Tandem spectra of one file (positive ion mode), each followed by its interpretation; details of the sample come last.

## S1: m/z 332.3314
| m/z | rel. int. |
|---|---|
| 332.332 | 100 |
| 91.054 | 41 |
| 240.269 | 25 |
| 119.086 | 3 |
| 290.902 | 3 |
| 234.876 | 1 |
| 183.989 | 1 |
[M]+ of C23H42N: Benzyl-dimethyl-tetradecylammonium, CCCCCCCCCCCCCC[N+](C)(C)Cc1ccccc1, or an isomer much like it. Retention 10.8 min.
Candidates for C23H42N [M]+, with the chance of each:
- Benzyl-dimethyl-tetradecylammonium, CCCCCCCCCCCCCC[N+](C)(C)Cc1ccccc1, p=0.98
- something else, p=0.02
Peak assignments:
- m/z 91.054 C7H7+
- m/z 119.086 C9H11+
- m/z 240.269 C16H34N+
- m/z 332.332 precursor

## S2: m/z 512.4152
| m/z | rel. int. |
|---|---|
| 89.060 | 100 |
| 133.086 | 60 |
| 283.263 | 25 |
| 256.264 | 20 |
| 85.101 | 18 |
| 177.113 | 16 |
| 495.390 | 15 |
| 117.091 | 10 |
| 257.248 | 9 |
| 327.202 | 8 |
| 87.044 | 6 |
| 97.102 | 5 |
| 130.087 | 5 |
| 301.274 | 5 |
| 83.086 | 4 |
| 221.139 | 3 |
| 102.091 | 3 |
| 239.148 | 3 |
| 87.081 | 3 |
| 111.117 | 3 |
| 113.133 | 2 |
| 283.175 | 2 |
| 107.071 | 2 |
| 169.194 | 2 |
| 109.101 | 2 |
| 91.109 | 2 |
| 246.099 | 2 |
Ion formula C26H58NO8+; adduct and structure open. Likely class: Organooxygen compounds. Retention 10.9 min.
Peak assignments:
- m/z 83.086 C6H11+
- m/z 85.101 C6H13+
- m/z 87.044 C4H7O2+
- m/z 89.060 C4H9O2+
- m/z 97.102 C7H13+
- m/z 117.091 C6H13O2+
- m/z 133.086 C6H13O3+
- m/z 177.113 C8H17O4+
- m/z 256.264 C16H34NO+
- m/z 257.248 C16H33O2+
- m/z 327.202 C14H31O8+
- m/z 495.390 C26H55O8+

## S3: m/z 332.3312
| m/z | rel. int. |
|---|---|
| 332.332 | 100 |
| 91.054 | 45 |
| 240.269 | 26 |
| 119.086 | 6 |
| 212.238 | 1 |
[M]+ of C23H42N: Benzyl-dimethyl-tetradecylammonium, CCCCCCCCCCCCCC[N+](C)(C)Cc1ccccc1, or an isomer much like it. Retention 11.0 min.
Candidates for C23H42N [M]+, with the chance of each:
- Benzyl-dimethyl-tetradecylammonium, CCCCCCCCCCCCCC[N+](C)(C)Cc1ccccc1, p=0.98
- something else, p=0.02
Peak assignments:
- m/z 91.054 C7H7+
- m/z 119.086 C9H11+
- m/z 240.269 C16H34N+
- m/z 332.332 precursor

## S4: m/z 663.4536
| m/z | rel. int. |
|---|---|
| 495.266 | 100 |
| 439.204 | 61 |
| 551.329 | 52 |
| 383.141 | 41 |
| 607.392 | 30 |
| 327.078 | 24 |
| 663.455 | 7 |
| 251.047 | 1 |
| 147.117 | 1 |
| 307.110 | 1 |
Level 2: Tris(2,4-di-tert-butylphenyl)phosphate | C42H63O4P | [M+H]+ | C(C)(C)(C)c1cc(C(C)(C)C)ccc1OP(=O)(Oc1ccc(C(C)(C)C)cc1C(C)(C)C)Oc1ccc(C(C)(C)C)cc1C(C)(C)C. Retention 11.1 min.
Peak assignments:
- m/z 383.141 C22H24O4P+
- m/z 439.204 C26H32O4P+
- m/z 495.266 C30H40O4P+
- m/z 551.329 C34H48O4P+
- m/z 607.392 C38H56O4P+
- m/z 663.455 precursor

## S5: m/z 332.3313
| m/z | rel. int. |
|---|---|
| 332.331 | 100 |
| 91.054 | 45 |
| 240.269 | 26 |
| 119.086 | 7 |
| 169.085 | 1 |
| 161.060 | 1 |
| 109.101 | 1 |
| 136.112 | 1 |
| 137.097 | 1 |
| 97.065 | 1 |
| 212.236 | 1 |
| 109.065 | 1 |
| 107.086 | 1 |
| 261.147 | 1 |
[M]+ of C23H42N: Benzyl-dimethyl-tetradecylammonium, CCCCCCCCCCCCCC[N+](C)(C)Cc1ccccc1, or an isomer much like it. Likely class: Benzene and substituted derivatives. Retention 11.1 min.
Candidates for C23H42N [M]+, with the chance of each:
- Benzyl-dimethyl-tetradecylammonium, CCCCCCCCCCCCCC[N+](C)(C)Cc1ccccc1, p=0.97
- something else, p=0.03
Peak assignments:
- m/z 91.054 C7H7+
- m/z 119.086 C9H11+
- m/z 240.269 C16H34N+
- m/z 332.331 precursor

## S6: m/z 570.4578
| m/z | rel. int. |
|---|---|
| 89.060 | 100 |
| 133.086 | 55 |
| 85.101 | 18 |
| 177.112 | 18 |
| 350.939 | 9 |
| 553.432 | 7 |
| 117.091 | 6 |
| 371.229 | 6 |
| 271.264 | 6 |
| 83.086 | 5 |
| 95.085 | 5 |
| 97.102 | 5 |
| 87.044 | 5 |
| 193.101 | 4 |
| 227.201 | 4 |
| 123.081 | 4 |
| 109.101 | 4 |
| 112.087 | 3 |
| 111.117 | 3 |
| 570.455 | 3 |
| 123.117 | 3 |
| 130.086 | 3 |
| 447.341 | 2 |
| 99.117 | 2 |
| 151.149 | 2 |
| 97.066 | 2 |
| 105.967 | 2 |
C29H64NO9+; most likely C29H60O9 as [M+NH4]+. No structure assigned. Likely class: Organooxygen compounds. Retention 11.1 min.
Candidates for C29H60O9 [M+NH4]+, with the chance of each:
- CCCCCCCCCCCCCOCCOCCOCCOCCOCCOCCOCCOCCO, p=0.30
- CC(C)CCCCCCCCCCOCCOCCOCCOCCOCCOCCOCCOCCO, p=0.07
- something else, p=0.63
Peak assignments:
- m/z 83.086 C6H11+
- m/z 85.101 C6H13+
- m/z 87.044 C4H7O2+
- m/z 89.060 C4H9O2+
- m/z 95.085 C7H11+
- m/z 97.102 C7H13+
- m/z 117.091 C6H13O2+
- m/z 133.086 C6H13O3+
- m/z 177.112 C8H17O4+
- m/z 193.101 C15H13+
- m/z 271.264 C17H35O2+
- m/z 371.229 C16H35O9+
- m/z 553.432 C29H61O9+
- m/z 570.455 precursor

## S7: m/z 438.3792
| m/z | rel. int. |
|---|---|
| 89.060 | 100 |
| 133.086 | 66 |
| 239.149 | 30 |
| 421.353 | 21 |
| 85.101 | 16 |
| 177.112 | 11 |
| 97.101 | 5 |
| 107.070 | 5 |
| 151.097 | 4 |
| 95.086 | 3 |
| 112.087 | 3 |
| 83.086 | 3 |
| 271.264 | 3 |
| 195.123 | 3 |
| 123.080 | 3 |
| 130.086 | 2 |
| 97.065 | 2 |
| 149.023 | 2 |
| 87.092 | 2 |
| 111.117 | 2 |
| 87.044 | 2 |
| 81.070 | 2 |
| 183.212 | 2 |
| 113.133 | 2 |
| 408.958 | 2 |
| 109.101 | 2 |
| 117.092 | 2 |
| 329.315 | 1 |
C23H52NO6+; most likely C23H48O6 as [M+NH4]+. No structure assigned. Retention 11.2 min.
Candidates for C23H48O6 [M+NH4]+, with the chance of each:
- 2-[2-[2-[2-(2-tridecoxyethoxy)ethoxy]ethoxy]ethoxy]ethanol, CCCCCCCCCCCCCOCCOCCOCCOCCOCCO, p=0.30
- something else, p=0.70
Peak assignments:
- m/z 85.101 C6H13+
- m/z 97.101 C7H13+
- m/z 107.070 C4H11O3+
- m/z 239.149 C10H23O6+
- m/z 421.353 C23H49O6+

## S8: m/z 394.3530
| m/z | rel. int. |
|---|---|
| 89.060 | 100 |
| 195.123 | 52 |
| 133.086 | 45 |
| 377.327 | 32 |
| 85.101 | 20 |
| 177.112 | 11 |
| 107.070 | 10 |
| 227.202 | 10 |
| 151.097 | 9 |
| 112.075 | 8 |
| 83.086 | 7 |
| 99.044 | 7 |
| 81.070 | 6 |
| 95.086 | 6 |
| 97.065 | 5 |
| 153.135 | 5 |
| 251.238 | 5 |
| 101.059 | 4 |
C21H48NO5+; most likely C21H44O5 as [M+NH4]+. No structure assigned. Likely class: Organooxygen compounds. Retention 11.2 min.
Candidates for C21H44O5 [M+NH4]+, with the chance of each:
- 2-[2-[2-(2-tridecoxyethoxy)ethoxy]ethoxy]ethanol, CCCCCCCCCCCCCOCCOCCOCCOCCO, p=0.30
- 2-[2-[2-[2-(11-methyldodecoxy)ethoxy]ethoxy]ethoxy]ethanol, CC(C)CCCCCCCCCCOCCOCCOCCOCCO, p=0.05
- something else, p=0.65
Peak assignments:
- m/z 81.070 C6H9+
- m/z 83.086 C6H11+
- m/z 85.101 C6H13+
- m/z 95.086 C7H11+
- m/z 97.065 C6H9O+
- m/z 99.044 C5H7O2+
- m/z 107.070 C4H11O3+
- m/z 151.097 C6H15O4+
- m/z 195.123 C8H19O5+
- m/z 377.327 C21H45O5+

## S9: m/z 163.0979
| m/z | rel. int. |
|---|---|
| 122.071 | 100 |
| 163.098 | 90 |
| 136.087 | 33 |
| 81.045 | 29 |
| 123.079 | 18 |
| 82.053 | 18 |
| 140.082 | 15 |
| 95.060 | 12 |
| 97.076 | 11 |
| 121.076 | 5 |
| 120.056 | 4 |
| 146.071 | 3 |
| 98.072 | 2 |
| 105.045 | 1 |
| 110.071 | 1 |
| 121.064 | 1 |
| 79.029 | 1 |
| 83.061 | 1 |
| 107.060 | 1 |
Ion formula C8H11N4+; adduct and structure open. Retention 11.3 min.
Peak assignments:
- m/z 81.045 C4H5N2+
- m/z 95.060 C5H7N2+
- m/z 97.076 C5H9N2+
- m/z 121.076 C7H9N2+
- m/z 122.071 C6H8N3+
- m/z 123.079 C6H9N3+•
- m/z 136.087 C7H10N3+
- m/z 163.098 precursor

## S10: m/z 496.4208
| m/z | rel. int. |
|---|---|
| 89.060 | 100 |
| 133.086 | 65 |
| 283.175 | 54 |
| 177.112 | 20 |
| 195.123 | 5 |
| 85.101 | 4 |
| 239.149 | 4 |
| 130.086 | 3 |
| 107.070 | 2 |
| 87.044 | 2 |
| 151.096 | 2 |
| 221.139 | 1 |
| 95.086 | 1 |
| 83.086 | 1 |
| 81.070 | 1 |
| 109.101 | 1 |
C26H58NO7+; most likely C26H54O7 as [M+NH4]+. No structure assigned. Likely class: Organooxygen compounds. Retention 11.3 min.
Candidates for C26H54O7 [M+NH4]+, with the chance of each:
- 3,6,9,12,15,18-Hexaoxadotriacontan-1-ol, CCCCCCCCCCCCCCOCCOCCOCCOCCOCCOCCO, p=0.30
- CCCCCCCCCCCCC(C)OCCOCCOCCOCCOCCOCCO (in silico), p=0.07
- something else, p=0.63
Peak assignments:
- m/z 85.101 C6H13+
- m/z 195.123 C8H19O5+
- m/z 239.149 C10H23O6+
- m/z 283.175 C12H27O7+

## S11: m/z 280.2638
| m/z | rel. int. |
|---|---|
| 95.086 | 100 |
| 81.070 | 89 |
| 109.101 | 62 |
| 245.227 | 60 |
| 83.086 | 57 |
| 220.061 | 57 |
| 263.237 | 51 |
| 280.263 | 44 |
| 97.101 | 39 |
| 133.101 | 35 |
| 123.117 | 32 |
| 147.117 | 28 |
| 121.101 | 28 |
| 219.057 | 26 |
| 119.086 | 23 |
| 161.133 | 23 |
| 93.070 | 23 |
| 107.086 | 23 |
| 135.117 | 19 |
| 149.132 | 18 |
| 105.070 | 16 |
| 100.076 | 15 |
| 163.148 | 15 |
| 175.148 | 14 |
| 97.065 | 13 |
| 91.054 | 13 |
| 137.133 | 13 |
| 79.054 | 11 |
Ion formula C18H34NO+; adduct and structure open. Retention 11.3 min.
Peak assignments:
- m/z 79.054 C6H7+
- m/z 81.070 C6H9+
- m/z 83.086 C6H11+
- m/z 91.054 C7H7+
- m/z 93.070 C7H9+
- m/z 95.086 C7H11+
- m/z 97.065 C6H9O+
- m/z 97.101 C7H13+
- m/z 100.076 C5H10NO+
- m/z 105.070 C8H9+
- m/z 107.086 C8H11+
- m/z 109.101 C8H13+
- m/z 119.086 C9H11+
- m/z 121.101 C9H13+
- m/z 123.117 C9H15+
- m/z 133.101 C10H13+
- m/z 135.117 C10H15+
- m/z 137.133 C10H17+
- m/z 147.117 C11H15+
- m/z 149.132 C11H17+
- m/z 163.148 C12H19+
- m/z 245.227 C18H29+
- m/z 263.237 C18H31O+
- m/z 280.263 precursor

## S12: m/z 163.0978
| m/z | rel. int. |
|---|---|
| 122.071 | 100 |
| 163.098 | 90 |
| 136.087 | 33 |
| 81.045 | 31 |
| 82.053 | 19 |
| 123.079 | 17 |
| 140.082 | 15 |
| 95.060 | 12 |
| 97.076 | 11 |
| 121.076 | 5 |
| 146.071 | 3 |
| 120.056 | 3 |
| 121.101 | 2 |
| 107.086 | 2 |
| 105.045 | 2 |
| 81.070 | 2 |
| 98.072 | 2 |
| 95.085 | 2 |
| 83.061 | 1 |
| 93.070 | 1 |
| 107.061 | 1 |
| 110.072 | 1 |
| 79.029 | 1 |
Ion formula C8H11N4+; adduct and structure open. Retention 11.4 min.
Peak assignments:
- m/z 81.045 C4H5N2+
- m/z 95.060 C5H7N2+
- m/z 97.076 C5H9N2+
- m/z 121.076 C7H9N2+
- m/z 122.071 C6H8N3+
- m/z 123.079 C6H9N3+•
- m/z 136.087 C7H10N3+
- m/z 163.098 precursor

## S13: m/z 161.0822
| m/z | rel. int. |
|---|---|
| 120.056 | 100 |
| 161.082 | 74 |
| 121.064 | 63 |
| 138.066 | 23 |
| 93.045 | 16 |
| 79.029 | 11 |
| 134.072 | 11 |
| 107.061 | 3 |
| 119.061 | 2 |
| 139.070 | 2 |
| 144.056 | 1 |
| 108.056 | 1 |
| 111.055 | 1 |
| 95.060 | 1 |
Ion formula C8H9N4+; adduct and structure open. Retention 11.4 min.
Peak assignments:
- m/z 79.029 C4H3N2+
- m/z 93.045 C5H5N2+
- m/z 120.056 C6H6N3+
- m/z 121.064 C6H7N3+•
- m/z 134.072 C7H8N3+
- m/z 161.082 precursor

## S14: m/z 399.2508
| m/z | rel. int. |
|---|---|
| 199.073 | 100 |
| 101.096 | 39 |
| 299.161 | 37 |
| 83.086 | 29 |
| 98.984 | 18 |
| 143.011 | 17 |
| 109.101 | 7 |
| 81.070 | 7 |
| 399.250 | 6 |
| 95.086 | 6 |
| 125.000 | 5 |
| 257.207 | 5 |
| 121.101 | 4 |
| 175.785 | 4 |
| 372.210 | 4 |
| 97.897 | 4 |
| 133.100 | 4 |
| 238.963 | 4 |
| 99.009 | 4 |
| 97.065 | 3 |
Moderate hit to Tri(butoxyethyl)phosphate, CCCCOCCOP(=O)(OCCOCCCC)OCCOCCCC; C18H39O7P as [M+H]+. The formula is firmer than the structure. Belongs to Organic acids and derivatives > Organic phosphoric acids and derivatives. Retention 11.4 min.
Peak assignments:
- m/z 83.086 C6H11+
- m/z 98.984 H4O4P+
- m/z 101.096 C6H13O+
- m/z 125.000 C2H6O4P+
- m/z 143.011 C2H8O5P+
- m/z 199.073 C6H16O5P+
- m/z 299.161 C12H28O6P+
- m/z 399.250 precursor

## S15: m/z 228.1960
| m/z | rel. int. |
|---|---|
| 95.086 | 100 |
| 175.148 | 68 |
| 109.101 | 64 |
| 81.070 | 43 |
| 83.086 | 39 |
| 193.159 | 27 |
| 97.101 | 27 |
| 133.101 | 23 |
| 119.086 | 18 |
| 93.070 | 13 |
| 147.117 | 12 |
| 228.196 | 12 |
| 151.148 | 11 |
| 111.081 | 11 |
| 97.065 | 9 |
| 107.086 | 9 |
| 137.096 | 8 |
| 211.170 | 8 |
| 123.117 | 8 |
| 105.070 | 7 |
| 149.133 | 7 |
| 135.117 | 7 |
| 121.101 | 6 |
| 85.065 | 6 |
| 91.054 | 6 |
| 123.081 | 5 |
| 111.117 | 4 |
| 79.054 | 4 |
Ion formula C13H26NO2+; adduct and structure open. Likely class: Fatty Acyls. Retention 11.4 min.
Peak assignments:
- m/z 79.054 C6H7+
- m/z 81.070 C6H9+
- m/z 83.086 C6H11+
- m/z 85.065 C5H9O+
- m/z 91.054 C7H7+
- m/z 93.070 C7H9+
- m/z 95.086 C7H11+
- m/z 97.065 C6H9O+
- m/z 97.101 C7H13+
- m/z 105.070 C8H9+
- m/z 107.086 C8H11+
- m/z 109.101 C8H13+
- m/z 111.081 C7H11O+
- m/z 111.117 C8H15+
- m/z 119.086 C9H11+
- m/z 121.101 C9H13+
- m/z 123.081 C8H11O+
- m/z 123.117 C9H15+
- m/z 133.101 C10H13+
- m/z 135.117 C10H15+
- m/z 147.117 C11H15+
- m/z 149.133 C11H17+
- m/z 151.148 C11H19+
- m/z 175.148 C13H19+
- m/z 193.159 C13H21O+
- m/z 211.170 C13H23O2+
- m/z 228.196 precursor

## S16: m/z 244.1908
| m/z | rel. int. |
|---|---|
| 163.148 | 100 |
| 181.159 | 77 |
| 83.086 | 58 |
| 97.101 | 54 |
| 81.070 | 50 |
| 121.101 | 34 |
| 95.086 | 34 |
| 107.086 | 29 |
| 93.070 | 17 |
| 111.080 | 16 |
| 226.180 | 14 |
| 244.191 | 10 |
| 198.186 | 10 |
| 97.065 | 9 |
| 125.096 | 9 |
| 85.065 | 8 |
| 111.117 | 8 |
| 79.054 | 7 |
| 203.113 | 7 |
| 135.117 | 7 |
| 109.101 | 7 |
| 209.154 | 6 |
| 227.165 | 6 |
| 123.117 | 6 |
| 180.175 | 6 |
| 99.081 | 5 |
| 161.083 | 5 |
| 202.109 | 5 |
Ion formula C13H26NO3+; adduct and structure open. Retention 11.5 min.
Peak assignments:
- m/z 79.054 C6H7+
- m/z 81.070 C6H9+
- m/z 83.086 C6H11+
- m/z 85.065 C5H9O+
- m/z 93.070 C7H9+
- m/z 95.086 C7H11+
- m/z 97.065 C6H9O+
- m/z 97.101 C7H13+
- m/z 99.081 C6H11O+
- m/z 107.086 C8H11+
- m/z 109.101 C8H13+
- m/z 111.080 C7H11O+
- m/z 111.117 C8H15+
- m/z 121.101 C9H13+
- m/z 123.117 C9H15+
- m/z 125.096 C8H13O+
- m/z 135.117 C10H15+
- m/z 163.148 C12H19+
- m/z 180.175 C12H22N+
- m/z 181.159 C12H21O+
- m/z 198.186 C12H24NO+
- m/z 209.154 C13H21O2+
- m/z 226.180 C13H24NO2+
- m/z 227.165 C13H23O3+
- m/z 244.191 precursor

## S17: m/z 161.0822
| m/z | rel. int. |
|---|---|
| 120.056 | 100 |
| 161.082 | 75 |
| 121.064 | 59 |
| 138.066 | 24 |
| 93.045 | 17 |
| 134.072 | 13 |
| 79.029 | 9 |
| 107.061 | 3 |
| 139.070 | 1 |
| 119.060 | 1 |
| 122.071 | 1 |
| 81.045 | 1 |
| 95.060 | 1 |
Ion formula C8H9N4+; adduct and structure open. Retention 11.5 min.
Peak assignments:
- m/z 79.029 C4H3N2+
- m/z 93.045 C5H5N2+
- m/z 120.056 C6H6N3+
- m/z 121.064 C6H7N3+•
- m/z 134.072 C7H8N3+
- m/z 161.082 precursor

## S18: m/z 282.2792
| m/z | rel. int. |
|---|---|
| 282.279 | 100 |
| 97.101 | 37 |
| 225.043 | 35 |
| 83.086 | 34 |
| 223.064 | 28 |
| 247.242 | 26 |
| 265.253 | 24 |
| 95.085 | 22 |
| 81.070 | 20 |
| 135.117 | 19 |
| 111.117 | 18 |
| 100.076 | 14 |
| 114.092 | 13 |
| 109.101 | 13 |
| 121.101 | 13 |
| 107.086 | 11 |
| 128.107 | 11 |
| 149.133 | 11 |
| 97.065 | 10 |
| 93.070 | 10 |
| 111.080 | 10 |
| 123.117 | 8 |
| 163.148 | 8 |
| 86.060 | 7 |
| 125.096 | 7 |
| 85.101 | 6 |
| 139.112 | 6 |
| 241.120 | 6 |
Ion formula C18H36NO+; adduct and structure open. Likely class: Fatty Acyls. May be an in-source fragment. Retention 11.5 min.
Peak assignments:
- m/z 81.070 C6H9+
- m/z 83.086 C6H11+
- m/z 85.101 C6H13+
- m/z 86.060 C4H8NO+
- m/z 93.070 C7H9+
- m/z 95.085 C7H11+
- m/z 97.065 C6H9O+
- m/z 97.101 C7H13+
- m/z 100.076 C5H10NO+
- m/z 107.086 C8H11+
- m/z 109.101 C8H13+
- m/z 111.080 C7H11O+
- m/z 111.117 C8H15+
- m/z 114.092 C6H12NO+
- m/z 121.101 C9H13+
- m/z 123.117 C9H15+
- m/z 125.096 C8H13O+
- m/z 128.107 C7H14NO+
- m/z 135.117 C10H15+
- m/z 139.112 C9H15O+
- m/z 149.133 C11H17+
- m/z 247.242 C18H31+
- m/z 265.253 C18H33O+
- m/z 282.279 precursor

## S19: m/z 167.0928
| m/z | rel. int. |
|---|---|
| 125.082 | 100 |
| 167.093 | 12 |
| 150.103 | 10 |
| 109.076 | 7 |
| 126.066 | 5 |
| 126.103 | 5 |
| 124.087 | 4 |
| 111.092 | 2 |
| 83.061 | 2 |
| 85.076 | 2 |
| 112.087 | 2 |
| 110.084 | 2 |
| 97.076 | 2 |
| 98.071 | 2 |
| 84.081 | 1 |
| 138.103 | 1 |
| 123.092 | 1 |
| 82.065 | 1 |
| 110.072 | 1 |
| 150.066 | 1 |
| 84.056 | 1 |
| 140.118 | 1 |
C7H11N4O+; most likely C7H10N4O as [M+H]+. No structure assigned. Likely class: Organonitrogen compounds. Retention 11.6 min.
Candidates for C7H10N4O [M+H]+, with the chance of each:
- CC(=O)Nc1nc(C)nc(C)n1 (in silico), p=0.06
- CC(=O)Nc1nnc(C)c(C)n1 (in silico), p=0.05
- N-[6-(methylamino)pyrimidin-4-yl]acetamide, CNc1cc(NC(C)=O)ncn1, p=0.04
- something else, p=0.85
Peak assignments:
- m/z 109.076 C6H9N2+
- m/z 124.087 C6H10N3+
- m/z 125.082 C5H9N4+
- m/z 126.066 C5H8N3O+
- m/z 167.093 precursor

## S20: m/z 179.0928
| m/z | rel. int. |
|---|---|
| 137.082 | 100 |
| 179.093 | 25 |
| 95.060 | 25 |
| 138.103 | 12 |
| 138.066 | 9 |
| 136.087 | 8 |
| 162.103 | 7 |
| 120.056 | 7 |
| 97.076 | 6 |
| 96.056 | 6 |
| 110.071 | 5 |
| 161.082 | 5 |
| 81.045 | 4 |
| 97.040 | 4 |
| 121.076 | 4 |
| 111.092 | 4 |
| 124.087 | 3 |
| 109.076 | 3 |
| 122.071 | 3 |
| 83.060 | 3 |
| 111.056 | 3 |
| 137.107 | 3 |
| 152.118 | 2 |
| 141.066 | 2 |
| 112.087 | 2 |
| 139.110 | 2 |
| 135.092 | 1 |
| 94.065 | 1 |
Ion formula C8H11N4O+; adduct and structure open. Retention 11.6 min.
Peak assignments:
- m/z 81.045 C4H5N2+
- m/z 95.060 C5H7N2+
- m/z 96.056 C4H6N3+
- m/z 97.040 C4H5N2O+
- m/z 97.076 C5H9N2+
- m/z 110.071 C5H8N3+
- m/z 120.056 C6H6N3+
- m/z 136.087 C7H10N3+
- m/z 137.082 C6H9N4+
- m/z 138.066 C6H8N3O+
- m/z 161.082 C8H9N4+
- m/z 179.093 precursor

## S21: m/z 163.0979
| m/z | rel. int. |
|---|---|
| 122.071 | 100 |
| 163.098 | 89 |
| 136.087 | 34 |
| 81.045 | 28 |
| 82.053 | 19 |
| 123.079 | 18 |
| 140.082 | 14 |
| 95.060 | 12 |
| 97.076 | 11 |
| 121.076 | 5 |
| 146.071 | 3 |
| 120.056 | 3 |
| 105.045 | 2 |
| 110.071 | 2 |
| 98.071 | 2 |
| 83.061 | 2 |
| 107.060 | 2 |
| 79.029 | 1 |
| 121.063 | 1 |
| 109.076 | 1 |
Ion formula C8H11N4+; adduct and structure open. Retention 11.6 min.
Peak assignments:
- m/z 81.045 C4H5N2+
- m/z 95.060 C5H7N2+
- m/z 97.076 C5H9N2+
- m/z 121.076 C7H9N2+
- m/z 122.071 C6H8N3+
- m/z 123.079 C6H9N3+•
- m/z 136.087 C7H10N3+
- m/z 163.098 precursor

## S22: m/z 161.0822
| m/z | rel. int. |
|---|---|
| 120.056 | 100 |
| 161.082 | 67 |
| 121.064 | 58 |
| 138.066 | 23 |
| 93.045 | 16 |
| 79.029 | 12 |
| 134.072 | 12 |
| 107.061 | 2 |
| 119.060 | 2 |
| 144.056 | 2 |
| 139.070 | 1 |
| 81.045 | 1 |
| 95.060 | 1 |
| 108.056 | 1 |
Ion formula C8H9N4+; adduct and structure open. Retention 11.6 min.
Peak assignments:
- m/z 79.029 C4H3N2+
- m/z 93.045 C5H5N2+
- m/z 120.056 C6H6N3+
- m/z 121.064 C6H7N3+•
- m/z 134.072 C7H8N3+
- m/z 161.082 precursor

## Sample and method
MS platform: Q Exactive
Sample: run type: pooled QC; method: C18 reverse phase, Q Exactive, positive ESI
Title: Lab ETNP 2017 and 2018
MassIVE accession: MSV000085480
